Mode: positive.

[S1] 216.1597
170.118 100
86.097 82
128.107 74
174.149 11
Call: [M+H]+ of C11H21NO3: Ethyl 3-(N-butylacetamido)propionate, CCCCN(CCC(=O)OCC)C(C)=O. Class: Carboxylic acids and derivatives. RT = 6.9 min.
Possible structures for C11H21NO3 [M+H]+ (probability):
- Ethyl 3-(N-butylacetamido)propionate, CCCCN(CCC(=O)OCC)C(C)=O: 0.96
- none of these: 0.04
Annotated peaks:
- 86.097 = C5H12N+
- 128.107 = C7H14NO+
- 170.118 = C9H16NO2+
- 174.149 = C9H20NO2+

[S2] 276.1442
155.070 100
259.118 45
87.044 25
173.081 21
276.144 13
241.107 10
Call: Composition C12H22NO6+; not identified further. RT = 6.8 min.
Annotated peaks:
- 87.044 = C4H7O2+
- 155.070 = C8H11O3+
- 173.081 = C8H13O4+
- 241.107 = C12H17O5+
- 259.118 = C12H19O6+
- 276.144 = C12H22NO6+ (precursor)

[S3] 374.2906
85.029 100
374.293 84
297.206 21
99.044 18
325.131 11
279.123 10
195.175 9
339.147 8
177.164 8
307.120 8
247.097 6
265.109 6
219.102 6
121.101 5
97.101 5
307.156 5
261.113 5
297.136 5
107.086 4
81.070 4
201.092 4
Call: [M+H]+ of CAR 13:0;O, C20H39NO5 (rule-based lipid annotation). RT = 6.8 min.
Annotated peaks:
- 81.070 = C6H9+
- 85.029 = C4H5O2+
- 97.101 = C7H13+
- 99.044 = C5H7O2+
- 107.086 = C8H11+
- 121.101 = C9H13+
- 177.164 = C13H21+
- 195.175 = C13H23O+
- 297.206 = C17H29O4+
- 374.293 = C20H40NO5+ (precursor)

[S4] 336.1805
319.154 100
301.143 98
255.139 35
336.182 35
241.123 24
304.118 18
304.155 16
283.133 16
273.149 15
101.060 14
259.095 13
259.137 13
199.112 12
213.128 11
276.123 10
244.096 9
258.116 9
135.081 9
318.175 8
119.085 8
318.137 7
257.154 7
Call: C18H26NO5+; most likely C18H22O5 as [M+NH4]+. No structure assigned. RT = 7.0 min.
Annotated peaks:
- 101.060 = C5H9O2+
- 119.085 = C9H11+
- 135.081 = C9H11O+
- 199.112 = C14H15O+
- 213.128 = C15H17O+
- 241.123 = C16H17O2+
- 255.139 = C17H19O2+
- 257.154 = C17H21O2+
- 273.149 = C17H21O3+
- 276.123 = C15H18NO4+
- 283.133 = C18H19O3+
- 301.143 = C18H21O4+
- 304.155 = C17H22NO4+
- 319.154 = C18H23O5+
- 336.182 = C18H26NO5+ (precursor)

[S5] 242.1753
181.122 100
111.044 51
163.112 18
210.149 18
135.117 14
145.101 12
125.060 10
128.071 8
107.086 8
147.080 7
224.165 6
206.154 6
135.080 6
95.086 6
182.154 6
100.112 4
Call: Composition C13H24NO3+; not identified further. RT = 6.9 min.
Annotated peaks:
- 95.086 = C7H11+
- 100.112 = C6H14N+
- 107.086 = C8H11+
- 111.044 = C6H7O2+
- 125.060 = C7H9O2+
- 128.071 = C6H10NO2+
- 135.117 = C10H15+
- 145.101 = C11H13+
- 147.080 = C10H11O+
- 163.112 = C11H15O+
- 181.122 = C11H17O2+
- 182.154 = C11H20NO+
- 206.154 = C13H20NO+
- 210.149 = C12H20NO2+
- 224.165 = C13H22NO2+

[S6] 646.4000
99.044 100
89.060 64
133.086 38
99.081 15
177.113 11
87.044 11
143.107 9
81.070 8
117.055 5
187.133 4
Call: C29H60NO14+; most likely C29H56O14 as [M+NH4]+. No structure assigned. Class: Carboxylic acids and derivatives. RT = 6.8 min.
Possible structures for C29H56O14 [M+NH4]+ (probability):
- C#CCOCCOCCOCCOCCOCCOCCOCCOCCOCCOCCOCCOCCOCCO: 0.21
- none of these: 0.79
Annotated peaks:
- 81.070 = C6H9+
- 87.044 = C4H7O2+
- 89.060 = C4H9O2+
- 99.044 = C5H7O2+
- 99.081 = C6H11O+
- 117.055 = C5H9O3+
- 133.086 = C6H13O3+
- 143.107 = C8H15O2+
- 177.113 = C8H17O4+
- 187.133 = C10H19O3+

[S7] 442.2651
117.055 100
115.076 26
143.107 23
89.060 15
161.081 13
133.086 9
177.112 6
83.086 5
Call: C19H40NO10+; most likely C19H36O10 as [M+NH4]+. No structure assigned. Class: Carboxylic acids and derivatives. RT = 6.8 min.
Possible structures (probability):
- C=COCCOCCOCCOCCOCCOCCOCCOCC(=O)OC as [M+NH4]+: 0.46
- NCCOCCOCCOCCOCCOCCOCCOCCOCCC(=O)O as [M+H]+: 0.06
- C=COCCOCCOCCOCCOCCOCCOCCOCCC(=O)O as [M+NH4]+: 0.04
- COC(=O)COCCOCCOCCOCCOCCOCCOCCOCCN as [M+H]+: 0.04
- COC(=O)COCCOCCOCCOCCOCCOCC(=O)OC(C)(C)C as [M+NH4]+: 0.03
- none of these: 0.37
Annotated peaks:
- 83.086 = C6H11+
- 89.060 = C4H9O2+
- 115.076 = C6H11O2+
- 117.055 = C5H9O3+
- 133.086 = C6H13O3+
- 143.107 = C8H15O2+
- 161.081 = C7H13O4+
- 177.112 = C8H17O4+

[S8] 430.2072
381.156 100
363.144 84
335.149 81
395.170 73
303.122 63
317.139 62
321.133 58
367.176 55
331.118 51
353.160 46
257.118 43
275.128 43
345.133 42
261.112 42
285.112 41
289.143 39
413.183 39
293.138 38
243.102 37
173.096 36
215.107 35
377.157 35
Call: C20H32NO9+; most likely C20H28O9 as [M+NH4]+. No structure assigned. RT = 6.9 min.
Annotated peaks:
- 173.096 = C12H13O+
- 215.107 = C14H15O2+
- 285.112 = C17H17O4+
- 289.143 = C17H21O4+
- 293.138 = C16H21O5+
- 303.122 = C17H19O5+
- 317.139 = C18H21O5+
- 321.133 = C17H21O6+
- 331.118 = C18H19O6+
- 335.149 = C18H23O6+
- 345.133 = C19H21O6+
- 353.160 = C18H25O7+
- 363.144 = C19H23O7+
- 367.176 = C19H27O7+
- 381.156 = C19H25O8+
- 395.170 = C20H27O8+

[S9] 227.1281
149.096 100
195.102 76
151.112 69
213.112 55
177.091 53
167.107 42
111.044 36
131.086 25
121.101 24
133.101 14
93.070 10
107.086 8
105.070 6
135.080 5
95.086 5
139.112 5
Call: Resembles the [M+H]+ spectrum of Methyl jasmonate (CCC=CCC1C(=O)CCC1CC(=O)OC, m/z 225.1485); the precursor differs by +O -CH2. Likely C12H18O4, observed as [M+H]+. The formula is firmer than the structure. RT = 7.0 min.
Annotated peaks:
- 93.070 = C7H9+
- 95.086 = C7H11+
- 105.070 = C8H9+
- 107.086 = C8H11+
- 111.044 = C6H7O2+
- 121.101 = C9H13+
- 131.086 = C10H11+
- 133.101 = C10H13+
- 135.080 = C9H11O+
- 149.096 = C10H13O+
- 151.112 = C10H15O+
- 167.107 = C10H15O2+
- 177.091 = C11H13O2+
- 195.102 = C11H15O3+

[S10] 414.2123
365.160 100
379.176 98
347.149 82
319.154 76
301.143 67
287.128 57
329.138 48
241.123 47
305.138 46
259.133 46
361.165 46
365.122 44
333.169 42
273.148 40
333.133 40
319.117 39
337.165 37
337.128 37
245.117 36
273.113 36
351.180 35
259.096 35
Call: C20H32NO8+; most likely C20H28O8 as [M+NH4]+. No structure assigned. RT = 7.0 min.
Annotated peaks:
- 287.128 = C17H19O4+
- 301.143 = C18H21O4+
- 305.138 = C17H21O5+
- 319.117 = C17H19O6+
- 319.154 = C18H23O5+
- 329.138 = C19H21O5+
- 333.133 = C18H21O6+
- 333.169 = C19H25O5+
- 337.165 = C18H25O6+
- 347.149 = C19H23O6+
- 351.180 = C19H27O6+
- 361.165 = C20H25O6+
- 365.160 = C19H25O7+
- 379.176 = C20H27O7+

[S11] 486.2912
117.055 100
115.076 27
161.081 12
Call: C21H44NO11+; most likely C21H40O11 as [M+NH4]+. No structure assigned. Class: Carboxylic acids and derivatives. RT = 6.9 min.
Possible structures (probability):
- C=COCCOCCOCCOCCOCCOCCOCCOCCOCC(=O)OC as [M+NH4]+: 0.50
- COC(=O)COCCOCCOCCOCCOCCOCCOCCOCCOCCN as [M+H]+: 0.05
- none of these: 0.45
Annotated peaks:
- 115.076 = C6H11O2+
- 117.055 = C5H9O3+
- 161.081 = C7H13O4+

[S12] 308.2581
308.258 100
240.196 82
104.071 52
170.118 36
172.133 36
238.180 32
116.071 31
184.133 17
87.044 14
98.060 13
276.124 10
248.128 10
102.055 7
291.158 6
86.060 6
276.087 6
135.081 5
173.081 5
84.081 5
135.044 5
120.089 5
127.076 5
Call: Composition C19H34NO2+; not identified further. RT = 7.0 min.
Annotated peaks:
- 84.081 = C5H10N+
- 86.060 = C4H8NO+
- 87.044 = C4H7O2+
- 98.060 = C5H8NO+
- 102.055 = C4H8NO2+
- 104.071 = C4H10NO2+
- 116.071 = C5H10NO2+
- 127.076 = C7H11O2+
- 135.044 = C8H7O2+
- 135.081 = C9H11O+
- 170.118 = C9H16NO2+
- 172.133 = C9H18NO2+
- 184.133 = C10H18NO2+
- 238.180 = C14H24NO2+
- 240.196 = C14H26NO2+
- 308.258 = C19H34NO2+ (precursor)

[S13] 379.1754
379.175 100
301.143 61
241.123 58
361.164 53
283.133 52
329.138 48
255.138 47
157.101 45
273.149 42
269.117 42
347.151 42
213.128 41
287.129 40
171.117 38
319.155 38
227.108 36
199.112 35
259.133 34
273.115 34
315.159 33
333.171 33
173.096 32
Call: Composition C20H27O7+; not identified further. RT = 7.0 min.
Annotated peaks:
- 157.101 = C12H13+
- 171.117 = C13H15+
- 173.096 = C12H13O+
- 199.112 = C14H15O+
- 213.128 = C15H17O+
- 227.108 = C15H15O2+
- 241.123 = C16H17O2+
- 255.138 = C17H19O2+
- 259.133 = C16H19O3+
- 269.117 = C17H17O3+
- 273.149 = C17H21O3+
- 283.133 = C18H19O3+
- 287.129 = C17H19O4+
- 301.143 = C18H21O4+
- 315.159 = C19H23O4+
- 319.155 = C18H23O5+
- 329.138 = C19H21O5+
- 333.171 = C19H25O5+
- 361.164 = C20H25O6+
- 379.175 = C20H27O7+ (precursor)

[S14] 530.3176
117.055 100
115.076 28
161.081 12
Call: C23H48NO12+; most likely C23H44O12 as [M+NH4]+. No structure assigned. Class: Carboxylic acids and derivatives. RT = 7.0 min.
Possible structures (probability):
- C=COCCOCCOCCOCCOCCOCCOCCOCCOCCOCC(=O)OC as [M+NH4]+: 0.39
- COC(=O)COCCOCCOCCOCCOCCOCCOCCOCCOCCOCCN as [M+H]+: 0.03
- COC(=O)COCCOCCOCCOCCOCCOCCOCCOCC(=O)OC(C)(C)C as [M+NH4]+: 0.03
- none of these: 0.55
Annotated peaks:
- 115.076 = C6H11O2+
- 117.055 = C5H9O3+
- 161.081 = C7H13O4+

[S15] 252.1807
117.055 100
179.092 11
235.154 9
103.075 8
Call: Composition C11H26NO5+; not identified further. Class: Carboxylic acids and derivatives. RT = 7.1 min.
Annotated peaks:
- 103.075 = C5H11O2+
- 117.055 = C5H9O3+
- 179.092 = C7H15O5+
- 235.154 = C11H23O5+

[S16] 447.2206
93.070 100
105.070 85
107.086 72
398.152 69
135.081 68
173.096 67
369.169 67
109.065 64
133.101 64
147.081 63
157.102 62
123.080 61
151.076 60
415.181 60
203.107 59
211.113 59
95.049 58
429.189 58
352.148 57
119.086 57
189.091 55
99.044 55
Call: C19H36NaO10+; most likely C19H36O10 as [M+Na]+. No structure assigned. Another ion of the same compound would help confirm this. RT = 6.9 min.
Annotated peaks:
- 93.070 = C7H9+
- 95.049 = C6H7O+
- 99.044 = C5H7O2+
- 105.070 = C8H9+
- 107.086 = C8H11+
- 109.065 = C7H9O+
- 119.086 = C9H11+
- 123.080 = C8H11O+
- 133.101 = C10H13+
- 135.081 = C9H11O+
- 147.081 = C10H11O+
- 151.076 = C9H11O2+
- 157.102 = C12H13+
- 173.096 = C12H13O+
- 189.091 = C12H13O2+
- 203.107 = C13H15O2+
- 211.113 = C15H15O+

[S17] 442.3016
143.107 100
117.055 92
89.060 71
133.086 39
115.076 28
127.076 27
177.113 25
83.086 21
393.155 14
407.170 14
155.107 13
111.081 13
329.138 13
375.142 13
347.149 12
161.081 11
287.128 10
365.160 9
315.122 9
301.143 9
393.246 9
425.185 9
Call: C20H44NO9+; most likely C20H40O9 as [M+NH4]+. No structure assigned. RT = 6.9 min.
Annotated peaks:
- 83.086 = C6H11+
- 89.060 = C4H9O2+
- 111.081 = C7H11O+
- 115.076 = C6H11O2+
- 117.055 = C5H9O3+
- 127.076 = C7H11O2+
- 133.086 = C6H13O3+
- 143.107 = C8H15O2+
- 155.107 = C9H15O2+
- 161.081 = C7H13O4+
- 177.113 = C8H17O4+

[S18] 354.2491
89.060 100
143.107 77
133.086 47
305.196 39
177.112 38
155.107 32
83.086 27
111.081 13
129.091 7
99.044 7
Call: C16H36NO7+; most likely C16H32O7 as [M+NH4]+. No structure assigned. RT = 7.0 min.
Annotated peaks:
- 83.086 = C6H11+
- 89.060 = C4H9O2+
- 99.044 = C5H7O2+
- 111.081 = C7H11O+
- 129.091 = C7H13O2+
- 133.086 = C6H13O3+
- 143.107 = C8H15O2+
- 155.107 = C9H15O2+
- 177.112 = C8H17O4+
- 305.196 = C15H29O6+

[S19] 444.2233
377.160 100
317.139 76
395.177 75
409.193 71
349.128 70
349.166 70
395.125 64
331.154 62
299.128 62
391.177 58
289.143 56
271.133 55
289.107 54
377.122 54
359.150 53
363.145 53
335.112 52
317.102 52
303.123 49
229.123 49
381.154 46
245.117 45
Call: C21H34NO9+; most likely C21H30O9 as [M+NH4]+. No structure assigned. RT = 7.0 min.
Annotated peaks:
- 229.123 = C15H17O2+
- 299.128 = C18H19O4+
- 317.139 = C18H21O5+
- 331.154 = C19H23O5+
- 349.128 = C18H21O7+
- 349.166 = C19H25O6+
- 359.150 = C20H23O6+
- 363.145 = C19H23O7+
- 377.160 = C20H25O7+
- 381.154 = C19H25O8+

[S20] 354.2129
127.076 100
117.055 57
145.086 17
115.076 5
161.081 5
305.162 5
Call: C15H32NO8+; most likely C15H28O8 as [M+NH4]+. No structure assigned. RT = 6.8 min.
Annotated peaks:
- 115.076 = C6H11O2+
- 117.055 = C5H9O3+
- 127.076 = C7H11O2+
- 145.086 = C7H13O3+
- 161.081 = C7H13O4+

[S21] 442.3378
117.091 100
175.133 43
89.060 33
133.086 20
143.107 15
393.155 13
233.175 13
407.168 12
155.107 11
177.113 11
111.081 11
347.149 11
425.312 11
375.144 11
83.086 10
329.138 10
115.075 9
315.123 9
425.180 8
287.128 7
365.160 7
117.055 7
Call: C21H48NO8+; most likely C21H44O8 as [M+NH4]+. No structure assigned. Class: Organooxygen compounds. RT = 7.0 min.
Annotated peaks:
- 83.086 = C6H11+
- 89.060 = C4H9O2+
- 111.081 = C7H11O+
- 115.075 = C6H11O2+
- 117.055 = C5H9O3+
- 117.091 = C6H13O2+
- 133.086 = C6H13O3+
- 143.107 = C8H15O2+
- 155.107 = C9H15O2+
- 175.133 = C9H19O3+
- 177.113 = C8H17O4+
- 233.175 = C12H25O4+
- 425.312 = C21H45O8+

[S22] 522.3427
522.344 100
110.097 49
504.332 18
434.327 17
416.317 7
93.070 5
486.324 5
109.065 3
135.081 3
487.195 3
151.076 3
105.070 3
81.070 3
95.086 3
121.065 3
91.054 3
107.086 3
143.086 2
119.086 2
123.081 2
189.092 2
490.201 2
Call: Composition C29H48NO7+; not identified further. RT = 7.0 min.
Annotated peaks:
- 81.070 = C6H9+
- 91.054 = C7H7+
- 93.070 = C7H9+
- 95.086 = C7H11+
- 105.070 = C8H9+
- 107.086 = C8H11+
- 109.065 = C7H9O+
- 110.097 = C7H12N+
- 119.086 = C9H11+
- 121.065 = C8H9O+
- 123.081 = C8H11O+
- 135.081 = C9H11O+
- 143.086 = C11H11+
- 151.076 = C9H11O2+
- 189.092 = C12H13O2+
- 416.317 = C26H42NO3+
- 434.327 = C26H44NO4+
- 504.332 = C29H46NO6+
- 522.344 = C29H48NO7+ (precursor)

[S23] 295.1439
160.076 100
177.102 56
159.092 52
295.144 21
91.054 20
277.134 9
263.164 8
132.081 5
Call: C18H19N2O2+; most likely C18H18N2O2 as [M+H]+. No structure assigned. RT = 6.7 min.
Possible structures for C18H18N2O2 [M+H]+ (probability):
- O=C(Cc1ccccc1)NCCc1c[nH]c2ccc(O)cc12 (in silico): 0.06
- N-[2-(2-oxo-1,3-dihydroindol-3-yl)ethyl]-2-phenylacetamide, O=C(Cc1ccccc1)NCCC1C(=O)Nc2ccccc21: 0.04
- none of these: 0.90
Annotated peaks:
- 91.054 = C7H7+
- 132.081 = C9H10N+
- 159.092 = C10H11N2+
- 160.076 = C10H10NO+
- 177.102 = C10H13N2O+
- 277.134 = C18H17N2O+
- 295.144 = C18H19N2O2+ (precursor)

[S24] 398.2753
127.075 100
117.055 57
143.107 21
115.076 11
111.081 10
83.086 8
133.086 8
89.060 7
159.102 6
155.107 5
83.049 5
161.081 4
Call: C18H40NO8+; most likely C18H36O8 as [M+NH4]+. No structure assigned. RT = 6.9 min.
Annotated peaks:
- 83.049 = C5H7O+
- 83.086 = C6H11+
- 89.060 = C4H9O2+
- 111.081 = C7H11O+
- 115.076 = C6H11O2+
- 117.055 = C5H9O3+
- 127.075 = C7H11O2+
- 133.086 = C6H13O3+
- 143.107 = C8H15O2+
- 155.107 = C9H15O2+
- 159.102 = C8H15O3+
- 161.081 = C7H13O4+

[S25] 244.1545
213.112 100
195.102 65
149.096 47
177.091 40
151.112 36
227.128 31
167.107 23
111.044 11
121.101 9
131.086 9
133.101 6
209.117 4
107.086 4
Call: Composition C12H22NO4+; not identified further. RT = 7.1 min.
Annotated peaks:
- 107.086 = C8H11+
- 111.044 = C6H7O2+
- 121.101 = C9H13+
- 131.086 = C10H11+
- 133.101 = C10H13+
- 149.096 = C10H13O+
- 151.112 = C10H15O+
- 167.107 = C10H15O2+
- 177.091 = C11H13O2+
- 195.102 = C11H15O3+
- 209.117 = C12H17O3+
- 213.112 = C11H17O4+
- 227.128 = C12H19O4+

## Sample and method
Source given for the study: environmental samples
Instrument: Q Exactive
Sample metadata: material: reef seawater dissolved organic matter (PPL extract); setting: coral reef, Moorea; extract: solid-phase extraction (PPL)
Data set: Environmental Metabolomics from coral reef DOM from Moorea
